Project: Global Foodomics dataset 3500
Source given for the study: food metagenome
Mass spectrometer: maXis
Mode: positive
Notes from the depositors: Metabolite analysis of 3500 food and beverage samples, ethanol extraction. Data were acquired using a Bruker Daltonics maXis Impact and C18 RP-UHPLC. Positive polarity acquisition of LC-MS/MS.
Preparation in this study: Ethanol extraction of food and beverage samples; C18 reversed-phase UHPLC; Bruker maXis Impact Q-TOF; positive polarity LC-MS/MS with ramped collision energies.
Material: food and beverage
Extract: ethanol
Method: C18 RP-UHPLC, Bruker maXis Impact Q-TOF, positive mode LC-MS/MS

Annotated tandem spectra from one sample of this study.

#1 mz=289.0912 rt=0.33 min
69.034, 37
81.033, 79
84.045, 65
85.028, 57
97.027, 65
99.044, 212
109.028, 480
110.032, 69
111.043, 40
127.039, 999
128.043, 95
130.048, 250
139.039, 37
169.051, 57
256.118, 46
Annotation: Composition C12H17O8+; not identified further. Estimated probability 1.00.
Peaks: m/z 81.033 C5H5O+; m/z 85.028 C4H5O2+; m/z 99.044 C5H7O2+; m/z 109.028 C6H5O2+; m/z 127.039 C6H7O3+

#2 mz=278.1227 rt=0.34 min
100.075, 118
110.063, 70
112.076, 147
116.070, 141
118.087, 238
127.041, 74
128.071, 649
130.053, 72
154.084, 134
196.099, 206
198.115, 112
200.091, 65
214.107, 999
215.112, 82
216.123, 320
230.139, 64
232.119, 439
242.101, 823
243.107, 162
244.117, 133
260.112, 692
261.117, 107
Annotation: C11H20NO7+; most likely C11H19NO7 as [M+H]+. No structure assigned. Class: Carboxylic acids and derivatives. Estimated probability 0.97.
Peaks: m/z 100.075 C5H10NO+; m/z 112.076 C6H10NO+; m/z 116.070 C5H10NO2+; m/z 118.087 C5H12NO2+; m/z 128.071 C6H10NO2+; m/z 200.091 C9H14NO4+; m/z 214.107 C10H16NO4+; m/z 216.123 C10H18NO4+; m/z 232.119 C10H18NO5+; m/z 242.101 C11H16NO5+; m/z 260.112 C11H18NO6+
Structure candidates for C11H19NO7 [M+H]+, most likely first: O=C(CN1CCCC1C(=O)O)C(O)C(O)C(O)CO (0.25); O=C(O)C1CCCN1CC1(O)OCC(O)C(O)C1O (0.12); N-(1-Deoxy-1-fructosyl)proline, O=C(O)C1CCCN1CC1(O)OC(CO)C(O)C1O (0.07); O=C(O)C1CCCN1C1C(O)OC(CO)C(O)C1O (0.05); something else (0.51)

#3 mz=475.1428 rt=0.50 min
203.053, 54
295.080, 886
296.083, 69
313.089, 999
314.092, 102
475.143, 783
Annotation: C18H28NaO13+; most likely C18H28O13 as [M+Na]+. No structure assigned. Class: Prenol lipids. Estimated probability 0.96.
Peaks: m/z 203.053 C6H12NaO6+; m/z 295.080 C12H16NaO7+; m/z 313.089 C12H18NaO8+; m/z 475.143 C18H28NaO13+ (precursor)
